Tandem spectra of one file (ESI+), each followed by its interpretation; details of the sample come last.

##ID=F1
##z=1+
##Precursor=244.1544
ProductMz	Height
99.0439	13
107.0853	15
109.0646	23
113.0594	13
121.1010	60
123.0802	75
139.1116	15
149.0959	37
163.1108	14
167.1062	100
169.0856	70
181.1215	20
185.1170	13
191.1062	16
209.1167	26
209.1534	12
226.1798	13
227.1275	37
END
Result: Composition C12H22NO4+; not identified further. Elutes at 822 s. CE 32.
Annotated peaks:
  227.1275 C12H19O4+ (NH3 lost)
  209.1167 C12H17O3+ (H2O + NH3 lost)
  191.1062 C12H15O2+ (2 H2O + NH3 lost)
  185.1170 C10H17O3+ (C2H5NO lost)
  181.1215 C11H17O2+ (CH5NO2 lost)
  169.0856 C9H13O3+ (C3H9NO lost)
  167.1062 C10H15O2+ (C2H7NO2 lost)
  163.1108 C11H15O+ (CH7NO3 lost)
  149.0959 C10H13O+ (C2H9NO3 lost)
  139.1116 C9H15O+ (C3H7NO3 lost)
  113.0594 C6H9O2+ (C6H13NO2 lost)
  109.0646 C7H9O+ (C5H13NO3 lost)
  107.0853 C8H11+ (C4H11NO4 lost)
  99.0439 C5H7O2+ (C7H15NO2 lost)

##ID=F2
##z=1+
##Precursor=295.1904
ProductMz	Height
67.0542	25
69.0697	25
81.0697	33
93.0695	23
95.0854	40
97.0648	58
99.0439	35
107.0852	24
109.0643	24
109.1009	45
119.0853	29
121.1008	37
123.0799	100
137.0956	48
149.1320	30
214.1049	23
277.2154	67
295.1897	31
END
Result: Composition C17H27O4+; not identified further. Elutes at 816 s. CE 32.
Annotated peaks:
  295.1897 C17H27O4+ precursor
  149.1320 C11H17+ (C6H10O4 lost)
  137.0956 C9H13O+ (C8H14O3 lost)
  119.0853 C9H11+ (C8H16O4 lost)
  109.1009 C8H13+ (C9H14O4 lost)
  109.0643 C7H9O+ (C10H18O3 lost)
  107.0852 C8H11+ (C9H16O4 lost)
  99.0439 C5H7O2+ (C12H20O2 lost)
  97.0648 C6H9O+ (C11H18O3 lost)
  95.0854 C7H11+
  93.0695 C7H9+
  81.0697 C6H9+
  69.0697 C5H9+
  67.0542 C5H7+

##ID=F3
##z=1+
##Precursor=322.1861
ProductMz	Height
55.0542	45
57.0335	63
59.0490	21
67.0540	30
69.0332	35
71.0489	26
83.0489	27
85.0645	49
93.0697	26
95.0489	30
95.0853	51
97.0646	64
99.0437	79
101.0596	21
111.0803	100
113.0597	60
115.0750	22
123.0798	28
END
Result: C14H28NO7+; most likely C14H24O7 as [M+NH4]+. No structure assigned. Elutes at 820 s. CE 32.
Annotated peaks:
  115.0750 C6H11O2+
  113.0597 C6H9O2+
  111.0803 C7H11O+
  101.0596 C5H9O2+
  99.0437 C5H7O2+
  97.0646 C6H9O+
  95.0853 C7H11+
  95.0489 C6H7O+
  93.0697 C7H9+
  85.0645 C5H9O+
  83.0489 C5H7O+
  71.0489 C4H7O+
  69.0332 C4H5O+
  67.0540 C5H7+
  59.0490 C3H7O+
  57.0335 C3H5O+
  55.0542 C4H7+

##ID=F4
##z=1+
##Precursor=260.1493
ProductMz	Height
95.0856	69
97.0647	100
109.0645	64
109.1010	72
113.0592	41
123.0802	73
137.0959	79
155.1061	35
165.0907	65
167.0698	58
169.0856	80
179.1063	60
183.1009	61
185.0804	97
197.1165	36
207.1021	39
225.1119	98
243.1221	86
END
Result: Composition C12H22NO5+; not identified further. Elutes at 818 s. CE 32.
Annotated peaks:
  243.1221 C12H19O5+ (NH3 lost)
  225.1119 C12H17O4+ (H2O + NH3 lost)
  207.1021 C12H15O3+ (2 H2O + NH3 lost)
  197.1165 C11H17O3+ (CH5NO2 lost)
  185.0804 C9H13O4+ (C3H9NO lost)
  183.1009 C10H15O3+ (C2H7NO2 lost)
  179.1063 C11H15O2+ (CH7NO3 lost)
  169.0856 C9H13O3+ (C3H9NO2 lost)
  167.0698 C9H11O3+ (C3H11NO2 lost)
  165.0907 C10H13O2+ (C2H9NO3 lost)
  155.1061 C9H15O2+ (C3H7NO3 lost)
  137.0959 C9H13O+ (C3H9NO4 lost)
  113.0592 C6H9O2+ (C6H13NO3 lost)
  109.1010 C8H13+ (C4H9NO5 lost)
  109.0645 C7H9O+ (C5H13NO4 lost)
  97.0647 C6H9O+ (C6H13NO4 lost)
  95.0856 C7H11+ (C5H11NO5 lost)

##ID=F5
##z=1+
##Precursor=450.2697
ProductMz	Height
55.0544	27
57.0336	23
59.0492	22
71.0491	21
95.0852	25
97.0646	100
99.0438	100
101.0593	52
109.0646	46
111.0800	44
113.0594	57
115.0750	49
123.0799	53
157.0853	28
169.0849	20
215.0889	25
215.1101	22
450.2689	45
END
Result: C21H40NO9+; most likely C21H36O9 as [M+NH4]+. No structure assigned. Elutes at 822 s. CE 32.
Annotated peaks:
  450.2689 C21H40NO9+ precursor
  169.0849 C9H13O3+
  157.0853 C8H13O3+
  115.0750 C6H11O2+
  113.0594 C6H9O2+
  111.0800 C7H11O+
  109.0646 C7H9O+
  101.0593 C5H9O2+
  99.0438 C5H7O2+
  97.0646 C6H9O+
  95.0852 C7H11+
  71.0491 C4H7O+
  59.0492 C3H7O+
  57.0336 C3H5O+
  55.0544 C4H7+

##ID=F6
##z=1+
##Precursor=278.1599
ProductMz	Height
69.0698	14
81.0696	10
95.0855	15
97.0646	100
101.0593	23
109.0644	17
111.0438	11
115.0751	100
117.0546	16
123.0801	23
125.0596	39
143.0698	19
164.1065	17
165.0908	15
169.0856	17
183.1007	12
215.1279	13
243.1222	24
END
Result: C12H24NO6+; most likely C12H20O6 as [M+NH4]+. No structure assigned. Elutes at 824 s. CE 32.
Annotated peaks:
  243.1222 C12H19O5+ (H2O + NH3 lost)
  215.1279 C11H19O4+ (CH5NO2 lost)
  183.1007 C10H15O3+ (C2H9NO3 lost)
  169.0856 C9H13O3+ (C3H11NO3 lost)
  165.0908 C10H13O2+ (C2H11NO4 lost)
  164.1065 C10H14NO+ (C2H10O5 lost)
  143.0698 C7H11O3+ (C5H13NO3 lost)
  125.0596 C7H9O2+ (C5H15NO4 lost)
  117.0546 C5H9O3+ (C7H15NO3 lost)
  115.0751 C6H11O2+ (C6H13NO4 lost)
  111.0438 C6H7O2+ (C6H17NO4 lost)
  109.0644 C7H9O+ (C5H15NO5 lost)
  101.0593 C5H9O2+ (C7H15NO4 lost)
  97.0646 C6H9O+ (C6H15NO5 lost)
  95.0855 C7H11+ (C5H13NO6 lost)
  81.0696 C6H9+ (C6H15NO6 lost)
  69.0698 C5H9+

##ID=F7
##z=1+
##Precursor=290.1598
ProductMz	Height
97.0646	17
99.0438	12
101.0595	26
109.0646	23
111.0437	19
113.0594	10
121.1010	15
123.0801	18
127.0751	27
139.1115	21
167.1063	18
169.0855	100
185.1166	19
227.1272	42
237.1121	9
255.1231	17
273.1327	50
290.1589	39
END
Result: Composition C13H24NO6+; not identified further. Elutes at 819 s. CE 32.
Annotated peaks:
  290.1589 C13H24NO6+ precursor
  273.1327 C13H21O6+ (NH3 lost)
  255.1231 C13H19O5+ (H2O + NH3 lost)
  237.1121 C13H17O4+ (2 H2O + NH3 lost)
  227.1272 C12H19O4+ (CH5NO2 lost)
  185.1166 C10H17O3+ (C3H7NO3 lost)
  169.0855 C9H13O3+ (C4H11NO3 lost)
  167.1063 C10H15O2+ (C3H9NO4 lost)
  139.1115 C9H15O+ (C4H9NO5 lost)
  127.0751 C7H11O2+ (C6H13NO4 lost)
  113.0594 C6H9O2+ (C7H15NO4 lost)
  111.0437 C6H7O2+ (C7H17NO4 lost)
  109.0646 C7H9O+ (C6H15NO5 lost)
  101.0595 C5H9O2+ (C8H15NO4 lost)
  99.0438 C5H7O2+ (C8H17NO4 lost)
  97.0646 C6H9O+ (C7H15NO5 lost)

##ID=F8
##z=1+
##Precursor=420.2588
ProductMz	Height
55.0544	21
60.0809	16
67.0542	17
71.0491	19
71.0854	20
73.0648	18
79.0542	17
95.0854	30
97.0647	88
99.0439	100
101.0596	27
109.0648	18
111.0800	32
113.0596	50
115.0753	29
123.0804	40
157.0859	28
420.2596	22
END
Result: C20H38NO8+; most likely C20H34O8 as [M+NH4]+. No structure assigned. Elutes at 822 s. CE 32.
Annotated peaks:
  420.2596 C20H38NO8+ precursor
  157.0859 C8H13O3+
  115.0753 C6H11O2+
  113.0596 C6H9O2+
  111.0800 C7H11O+
  109.0648 C7H9O+
  101.0596 C5H9O2+
  99.0439 C5H7O2+
  97.0647 C6H9O+
  95.0854 C7H11+
  79.0542 C6H7+
  73.0648 C4H9O+
  71.0854 C5H11+
  71.0491 C4H7O+
  67.0542 C5H7+
  55.0544 C4H7+

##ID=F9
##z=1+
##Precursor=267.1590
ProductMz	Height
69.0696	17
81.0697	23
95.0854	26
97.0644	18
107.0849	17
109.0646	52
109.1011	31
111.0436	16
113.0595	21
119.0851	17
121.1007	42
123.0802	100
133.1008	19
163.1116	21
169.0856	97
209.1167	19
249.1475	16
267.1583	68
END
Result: Composition C15H23O4+; not identified further. Elutes at 821 s. CE 32.
Annotated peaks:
  267.1583 C15H23O4+ precursor
  249.1475 C15H21O3+ (H2O lost)
  209.1167 C12H17O3+ (C3H6O lost)
  169.0856 C9H13O3+ (C6H10O lost)
  163.1116 C11H15O+ (C4H8O3 lost)
  133.1008 C10H13+ (C5H10O4 lost)
  119.0851 C9H11+ (C6H12O4 lost)
  113.0595 C6H9O2+ (C9H14O2 lost)
  111.0436 C6H7O2+ (C9H16O2 lost)
  109.1011 C8H13+ (C7H10O4 lost)
  109.0646 C7H9O+ (C8H14O3 lost)
  107.0849 C8H11+ (C7H12O4 lost)
  97.0644 C6H9O+ (C9H14O3 lost)
  95.0854 C7H11+ (C8H12O4 lost)
  81.0697 C6H9+ (C9H14O4 lost)
  69.0696 C5H9+ (C10H14O4 lost)

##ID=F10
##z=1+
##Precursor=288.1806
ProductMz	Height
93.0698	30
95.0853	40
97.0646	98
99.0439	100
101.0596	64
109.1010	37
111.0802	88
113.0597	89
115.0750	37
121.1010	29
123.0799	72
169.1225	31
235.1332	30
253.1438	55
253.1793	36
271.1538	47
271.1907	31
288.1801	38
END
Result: Ion formula probably C14H26NO5+. Elutes at 825 s. CE 32.
Annotated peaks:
  288.1801 C14H26NO5+ precursor
  271.1538 C14H23O5+ (NH3 lost)
  253.1438 C14H21O4+ (H2O + NH3 lost)
  235.1332 C14H19O3+ (2 H2O + NH3 lost)
  169.1225 C10H17O2+ (C4H9NO3 lost)
  115.0750 C6H11O2+ (C8H15NO3 lost)
  113.0597 C6H9O2+ (C8H17NO3 lost)
  111.0802 C7H11O+ (C7H15NO4 lost)
  109.1010 C8H13+ (C6H13NO5 lost)
  101.0596 C5H9O2+ (C9H17NO3 lost)
  99.0439 C5H7O2+ (C9H19NO3 lost)
  97.0646 C6H9O+ (C8H17NO4 lost)
  95.0853 C7H11+ (C7H15NO5 lost)
  93.0698 C7H9+ (C7H17NO5 lost)

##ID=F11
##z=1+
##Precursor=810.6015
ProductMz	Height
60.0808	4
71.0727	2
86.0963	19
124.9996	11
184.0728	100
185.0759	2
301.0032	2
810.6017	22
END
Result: PC 38:4, C46H84NO8P, [M+H]+; phosphatidylcholine by its class-specific fragments. Only the total of carbons and double bonds is known. Elutes at 820 s. CE 32.
Annotated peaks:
  810.6017 C46H85NO8P+ precursor
  184.0728 C5H15NO4P+
  124.9996 C2H6O4P+
  86.0963 C5H12N+
  60.0808 C3H10N+

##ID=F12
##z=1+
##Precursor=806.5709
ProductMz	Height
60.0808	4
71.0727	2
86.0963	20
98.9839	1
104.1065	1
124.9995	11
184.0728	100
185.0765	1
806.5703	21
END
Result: phosphatidylcholine; PC 38:6; C46H80NO8P; [M+H]+. Elutes at 821 s. CE 32.
Annotated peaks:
  806.5703 C46H81NO8P+ precursor
  184.0728 C5H15NO4P+
  124.9995 C2H6O4P+
  86.0963 C5H12N+
  60.0808 C3H10N+

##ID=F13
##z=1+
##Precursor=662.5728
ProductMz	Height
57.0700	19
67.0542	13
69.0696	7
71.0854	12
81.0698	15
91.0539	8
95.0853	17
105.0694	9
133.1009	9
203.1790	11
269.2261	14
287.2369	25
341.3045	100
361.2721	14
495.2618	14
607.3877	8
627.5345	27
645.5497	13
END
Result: Head-group and chain ions give diacylglycerol: DG 18:0_20:4, C41H72O5, [M+NH4]+. Chain lengths come from the fragments; sn-positions and double-bond positions are open. Elutes at 821 s. CE 32.
Annotated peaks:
  627.5345 C41H71O4+ (H2O + NH3 lost)
  361.2721 C23H37O3+
  341.3045 C21H41O3+
  287.2369 C20H31O+
  269.2261 C20H29+
  203.1790 C15H23+
  133.1009 C10H13+
  105.0694 C8H9+
  95.0853 C7H11+
  91.0539 C7H7+
  81.0698 C6H9+
  71.0854 C5H11+
  69.0696 C5H9+
  67.0542 C5H7+
  57.0700 C4H9+

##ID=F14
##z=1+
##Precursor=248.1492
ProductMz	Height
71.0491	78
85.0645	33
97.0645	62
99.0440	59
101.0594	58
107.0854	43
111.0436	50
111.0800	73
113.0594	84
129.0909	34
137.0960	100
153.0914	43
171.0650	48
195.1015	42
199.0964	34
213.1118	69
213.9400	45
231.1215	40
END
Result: Composition C11H22NO5+; not identified further. Elutes at 817 s. CE 32.
Annotated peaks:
  231.1215 C11H19O5+ (NH3 lost)
  213.1118 C11H17O4+ (H2O + NH3 lost)
  199.0964 C10H15O4+ (CH7NO lost)
  195.1015 C11H15O3+ (2 H2O + NH3 lost)
  171.0650 C8H11O4+ (C3H11NO lost)
  153.0914 C9H13O2+ (C2H9NO3 lost)
  137.0960 C9H13O+ (C2H9NO4 lost)
  129.0909 C7H13O2+ (C4H9NO3 lost)
  113.0594 C6H9O2+ (C5H13NO3 lost)
  111.0800 C7H11O+ (C4H11NO4 lost)
  111.0436 C6H7O2+ (C5H15NO3 lost)
  107.0854 C8H11+ (C3H11NO5 lost)
  101.0594 C5H9O2+ (C6H13NO3 lost)
  99.0440 C5H7O2+ (C6H15NO3 lost)
  97.0645 C6H9O+ (C5H13NO4 lost)
  85.0645 C5H9O+ (C6H13NO4 lost)
  71.0491 C4H7O+ (C7H15NO4 lost)

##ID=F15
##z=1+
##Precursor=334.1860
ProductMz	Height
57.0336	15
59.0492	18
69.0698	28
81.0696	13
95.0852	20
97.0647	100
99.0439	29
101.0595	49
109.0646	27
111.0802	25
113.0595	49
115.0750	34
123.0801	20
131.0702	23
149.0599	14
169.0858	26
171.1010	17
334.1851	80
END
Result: Composition C15H28NO7+; not identified further. Elutes at 824 s. CE 32.
Annotated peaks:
  334.1851 C15H28NO7+ precursor
  171.1010 C9H15O3+ (C6H13NO4 lost)
  169.0858 C9H13O3+ (C6H15NO4 lost)
  149.0599 C9H9O2+ (C6H19NO5 lost)
  131.0702 C6H11O3+
  115.0750 C6H11O2+
  113.0595 C6H9O2+
  111.0802 C7H11O+
  109.0646 C7H9O+
  101.0595 C5H9O2+
  99.0439 C5H7O2+
  97.0647 C6H9O+
  95.0852 C7H11+
  81.0696 C6H9+
  69.0698 C5H9+
  59.0492 C3H7O+
  57.0336 C3H5O+

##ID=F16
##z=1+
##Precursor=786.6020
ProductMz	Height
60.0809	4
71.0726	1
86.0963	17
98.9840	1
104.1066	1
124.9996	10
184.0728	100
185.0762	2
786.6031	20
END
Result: Fragments are those of a phosphatidylcholine. Mass fits PC 36:2, C44H84NO8P, as [M+H]+. Elutes at 819 s. CE 32.
Annotated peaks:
  786.6031 C44H85NO8P+ precursor
  184.0728 C5H15NO4P+
  124.9996 C2H6O4P+
  86.0963 C5H12N+

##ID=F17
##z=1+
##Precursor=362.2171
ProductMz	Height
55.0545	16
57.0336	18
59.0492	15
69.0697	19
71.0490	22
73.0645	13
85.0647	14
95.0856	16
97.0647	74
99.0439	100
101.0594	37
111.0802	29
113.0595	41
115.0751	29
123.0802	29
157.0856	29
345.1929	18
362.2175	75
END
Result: Composition C17H32NO7+; not identified further. Elutes at 821 s. CE 32.
Annotated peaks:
  362.2175 C17H32NO7+ precursor
  157.0856 C8H13O3+
  115.0751 C6H11O2+
  113.0595 C6H9O2+
  111.0802 C7H11O+
  101.0594 C5H9O2+
  99.0439 C5H7O2+
  97.0647 C6H9O+
  95.0856 C7H11+
  85.0647 C5H9O+
  73.0645 C4H9O+
  71.0490 C4H7O+
  69.0697 C5H9+
  59.0492 C3H7O+
  57.0336 C3H5O+
  55.0545 C4H7+

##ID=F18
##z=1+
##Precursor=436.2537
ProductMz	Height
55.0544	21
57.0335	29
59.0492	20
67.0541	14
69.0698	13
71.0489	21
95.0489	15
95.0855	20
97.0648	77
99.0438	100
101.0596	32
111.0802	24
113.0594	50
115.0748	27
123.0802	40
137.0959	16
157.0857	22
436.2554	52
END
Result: C20H38NO9+; most likely C20H34O9 as [M+NH4]+. No structure assigned. Elutes at 819 s. CE 32.
Annotated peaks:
  436.2554 C20H38NO9+ precursor
  157.0857 C8H13O3+
  137.0959 C9H13O+
  115.0748 C6H11O2+
  113.0594 C6H9O2+
  111.0802 C7H11O+
  101.0596 C5H9O2+
  99.0438 C5H7O2+
  97.0648 C6H9O+
  95.0855 C7H11+
  95.0489 C6H7O+
  71.0489 C4H7O+
  69.0698 C5H9+
  67.0541 C5H7+
  59.0492 C3H7O+
  57.0335 C3H5O+
  55.0544 C4H7+

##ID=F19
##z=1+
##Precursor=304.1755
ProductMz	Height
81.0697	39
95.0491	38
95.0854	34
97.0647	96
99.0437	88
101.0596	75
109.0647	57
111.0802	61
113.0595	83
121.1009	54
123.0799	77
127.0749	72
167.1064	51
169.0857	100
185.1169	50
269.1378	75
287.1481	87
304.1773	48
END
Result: Composition C14H26NO6+; not identified further. Elutes at 818 s. CE 32.
Annotated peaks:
  304.1773 C14H26NO6+ precursor
  287.1481 C14H23O6+ (NH3 lost)
  269.1378 C14H21O5+ (H2O + NH3 lost)
  185.1169 C10H17O3+ (C4H9NO3 lost)
  169.0857 C9H13O3+ (C5H13NO3 lost)
  167.1064 C10H15O2+ (C4H11NO4 lost)
  127.0749 C7H11O2+ (C7H15NO4 lost)
  113.0595 C6H9O2+ (C8H17NO4 lost)
  111.0802 C7H11O+ (C7H15NO5 lost)
  109.0647 C7H9O+ (C7H17NO5 lost)
  101.0596 C5H9O2+
  99.0437 C5H7O2+
  97.0647 C6H9O+
  95.0854 C7H11+
  95.0491 C6H7O+
  81.0697 C6H9+

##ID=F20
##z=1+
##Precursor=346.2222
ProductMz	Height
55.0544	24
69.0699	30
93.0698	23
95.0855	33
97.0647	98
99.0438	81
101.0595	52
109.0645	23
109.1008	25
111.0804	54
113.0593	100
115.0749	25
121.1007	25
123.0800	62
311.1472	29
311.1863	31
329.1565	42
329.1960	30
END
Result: Composition C17H32NO6+; not identified further. Elutes at 820 s. CE 32.
Annotated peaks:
  329.1960 C17H29O6+ (NH3 lost)
  311.1863 C17H27O5+ (H2O + NH3 lost)
  115.0749 C6H11O2+
  113.0593 C6H9O2+
  111.0804 C7H11O+
  109.1008 C8H13+
  109.0645 C7H9O+
  101.0595 C5H9O2+
  99.0438 C5H7O2+
  97.0647 C6H9O+
  95.0855 C7H11+
  93.0698 C7H9+
  69.0699 C5H9+
  55.0544 C4H7+

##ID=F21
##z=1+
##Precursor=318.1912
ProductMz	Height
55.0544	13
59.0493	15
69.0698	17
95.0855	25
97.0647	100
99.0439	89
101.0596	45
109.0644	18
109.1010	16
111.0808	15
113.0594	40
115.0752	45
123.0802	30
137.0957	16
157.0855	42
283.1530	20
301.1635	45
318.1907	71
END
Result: C15H28NO6+; most likely C15H24O6 as [M+NH4]+. No structure assigned. Elutes at 823 s. CE 32.
Annotated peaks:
  318.1907 C15H28NO6+ precursor
  301.1635 C15H25O6+ (NH3 lost)
  283.1530 C15H23O5+ (H2O + NH3 lost)
  157.0855 C8H13O3+ (C7H15NO3 lost)
  137.0957 C9H13O+ (C6H15NO5 lost)
  115.0752 C6H11O2+
  113.0594 C6H9O2+
  111.0808 C7H11O+
  109.1010 C8H13+
  109.0644 C7H9O+
  101.0596 C5H9O2+
  99.0439 C5H7O2+
  97.0647 C6H9O+
  95.0855 C7H11+
  69.0698 C5H9+
  59.0493 C3H7O+
  55.0544 C4H7+

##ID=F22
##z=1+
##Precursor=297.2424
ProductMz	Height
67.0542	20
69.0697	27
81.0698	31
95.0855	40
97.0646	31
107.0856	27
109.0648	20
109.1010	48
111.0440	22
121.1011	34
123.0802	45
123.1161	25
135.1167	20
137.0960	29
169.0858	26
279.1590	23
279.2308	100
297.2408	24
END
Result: Composition C18H33O3+; not identified further. Elutes at 823 s. CE 32.
Annotated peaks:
  297.2408 C18H33O3+ precursor
  279.2308 C18H31O2+ (H2O lost)
  169.0858 C9H13O3+ (C9H20 lost)
  137.0960 C9H13O+ (C9H20O2 lost)
  135.1167 C10H15+ (C8H18O3 lost)
  111.0440 C6H7O2+ (C12H26O lost)
  109.1010 C8H13+ (C10H20O3 lost)
  109.0648 C7H9O+ (C11H24O2 lost)
  107.0856 C8H11+ (C10H22O3 lost)
  97.0646 C6H9O+
  95.0855 C7H11+
  81.0698 C6H9+
  69.0697 C5H9+
  67.0542 C5H7+

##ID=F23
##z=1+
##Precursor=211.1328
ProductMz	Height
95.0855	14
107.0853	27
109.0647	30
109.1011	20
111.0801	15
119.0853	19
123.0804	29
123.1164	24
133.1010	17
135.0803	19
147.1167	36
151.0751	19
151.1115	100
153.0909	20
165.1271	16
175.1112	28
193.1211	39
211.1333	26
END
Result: Composition C12H19O3+; not identified further. Elutes at 824 s. CE 32.
Annotated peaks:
  211.1333 C12H19O3+ precursor
  193.1211 C12H17O2+ (H2O lost)
  175.1112 C12H15O+ (2 H2O lost)
  165.1271 C11H17O+ (CH2O2 lost)
  153.0909 C9H13O2+ (C3H6O lost)
  151.1115 C10H15O+ (C2H4O2 lost)
  151.0751 C9H11O2+ (C3H8O lost)
  147.1167 C11H15+ (CH2O2 + H2O lost)
  135.0803 C9H11O+ (C3H8O2 lost)
  133.1010 C10H13+ (C2H6O3 lost)
  119.0853 C9H11+ (C3H8O3 lost)
  111.0801 C7H11O+ (C5H8O2 lost)
  109.1011 C8H13+ (C4H6O3 lost)
  109.0647 C7H9O+ (C5H10O2 lost)
  107.0853 C8H11+ (C4H8O3 lost)
  95.0855 C7H11+ (C5H8O3 lost)

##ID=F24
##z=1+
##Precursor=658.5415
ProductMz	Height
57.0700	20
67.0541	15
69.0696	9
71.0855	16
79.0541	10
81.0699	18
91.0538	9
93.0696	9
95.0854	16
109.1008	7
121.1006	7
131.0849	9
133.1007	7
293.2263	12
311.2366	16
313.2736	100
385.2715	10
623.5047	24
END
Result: diacylglycerol; DG 16:0_22:6; C41H68O5; [M+NH4]+. Elutes at 824 s. CE 32.
Annotated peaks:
  623.5047 C41H67O4+ (H2O + NH3 lost)
  385.2715 C25H37O3+
  313.2736 C19H37O3+
  311.2366 C22H31O+
  293.2263 C22H29+
  133.1007 C10H13+
  131.0849 C10H11+
  109.1008 C8H13+
  95.0854 C7H11+
  93.0696 C7H9+
  91.0538 C7H7+
  81.0699 C6H9+
  79.0541 C6H7+
  71.0855 C5H11+
  69.0696 C5H9+
  67.0541 C5H7+
  57.0700 C4H9+

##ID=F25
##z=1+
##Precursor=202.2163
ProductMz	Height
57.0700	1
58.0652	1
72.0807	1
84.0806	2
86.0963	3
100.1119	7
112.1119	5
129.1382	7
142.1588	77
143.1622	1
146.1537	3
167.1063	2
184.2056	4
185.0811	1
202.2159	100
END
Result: C12H28NO+; most likely C12H27NO as [M+H]+. No structure assigned. Likely class: Organonitrogen compounds. Elutes at 816 s. CE 32.
Annotated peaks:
  202.2159 C12H28NO+ precursor
  184.2056 C12H26N+ (H2O lost)
  142.1588 C9H20N+ (C3H8O lost)
  100.1119 C6H14N+ (C6H14O lost)
Ranked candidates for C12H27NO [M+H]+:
  4-(dibutylamino)butan-2-ol, CCCCN(CCCC)CCC(C)O (in silico), p=0.16
  something else, p=0.84

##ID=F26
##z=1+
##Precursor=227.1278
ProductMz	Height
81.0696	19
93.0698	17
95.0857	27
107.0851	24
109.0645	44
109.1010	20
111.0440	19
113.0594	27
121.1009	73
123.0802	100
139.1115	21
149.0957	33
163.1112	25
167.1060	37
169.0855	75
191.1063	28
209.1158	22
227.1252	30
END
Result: Composition C12H19O4+; not identified further. Elutes at 820 s. CE 32.
Annotated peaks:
  227.1252 C12H19O4+ precursor
  209.1158 C12H17O3+ (H2O lost)
  191.1063 C12H15O2+ (2 H2O lost)
  169.0855 C9H13O3+ (C3H6O lost)
  167.1060 C10H15O2+ (C2H4O2 lost)
  163.1112 C11H15O+ (CH2O2 + H2O lost)
  149.0957 C10H13O+ (C2H6O3 lost)
  139.1115 C9H15O+ (C3H4O3 lost)
  113.0594 C6H9O2+ (C6H10O2 lost)
  111.0440 C6H7O2+ (C6H12O2 lost)
  109.1010 C8H13+ (C4H6O4 lost)
  109.0645 C7H9O+ (C5H10O3 lost)
  107.0851 C8H11+ (C4H8O4 lost)
  95.0857 C7H11+ (C5H8O4 lost)
  93.0698 C7H9+ (C5H10O4 lost)
  81.0696 C6H9+ (C6H10O4 lost)

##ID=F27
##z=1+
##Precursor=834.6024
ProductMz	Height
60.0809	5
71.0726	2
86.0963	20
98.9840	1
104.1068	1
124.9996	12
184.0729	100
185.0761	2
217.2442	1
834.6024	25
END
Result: [M+H]+ of PC 40:6, C48H84NO8P (rule-based lipid annotation). Elutes at 823 s. CE 32.
Annotated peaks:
  834.6024 C48H85NO8P+ precursor
  184.0729 C5H15NO4P+
  124.9996 C2H6O4P+
  86.0963 C5H12N+
  60.0809 C3H10N+

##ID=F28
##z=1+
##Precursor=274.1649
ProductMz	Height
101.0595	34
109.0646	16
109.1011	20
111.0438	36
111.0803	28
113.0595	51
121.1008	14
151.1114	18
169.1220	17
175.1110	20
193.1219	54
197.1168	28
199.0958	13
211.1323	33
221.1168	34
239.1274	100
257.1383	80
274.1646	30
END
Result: Composition C13H24NO5+; not identified further. Elutes at 818 s. CE 32.
Annotated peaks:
  274.1646 C13H24NO5+ precursor
  257.1383 C13H21O5+ (NH3 lost)
  239.1274 C13H19O4+ (H2O + NH3 lost)
  221.1168 C13H17O3+ (2 H2O + NH3 lost)
  211.1323 C12H19O3+ (CH5NO2 lost)
  199.0958 C10H15O4+ (C3H9NO lost)
  197.1168 C11H17O3+ (C2H7NO2 lost)
  193.1219 C12H17O2+ (CH7NO3 lost)
  175.1110 C12H15O+ (CH9NO4 lost)
  169.1220 C10H17O2+ (C3H7NO3 lost)
  151.1114 C10H15O+ (C3H9NO4 lost)
  113.0595 C6H9O2+ (C7H15NO3 lost)
  111.0803 C7H11O+ (C6H13NO4 lost)
  111.0438 C6H7O2+ (C7H17NO3 lost)
  109.1011 C8H13+ (C5H11NO5 lost)
  109.0646 C7H9O+ (C6H15NO4 lost)
  101.0595 C5H9O2+ (C8H15NO3 lost)

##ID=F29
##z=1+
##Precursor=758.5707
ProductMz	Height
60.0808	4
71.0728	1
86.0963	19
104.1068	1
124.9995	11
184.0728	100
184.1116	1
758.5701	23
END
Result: Level 3: PC 34:2 | C42H80NO8P | [M+H]+. Elutes at 820 s. CE 32.
Annotated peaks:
  758.5701 C42H81NO8P+ precursor
  184.0728 C5H15NO4P+
  124.9995 C2H6O4P+
  86.0963 C5H12N+
  60.0808 C3H10N+

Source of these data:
Organism: Mus musculus
Instrument: Thermo Q Exactive HF hybrid Orbitrap
Sample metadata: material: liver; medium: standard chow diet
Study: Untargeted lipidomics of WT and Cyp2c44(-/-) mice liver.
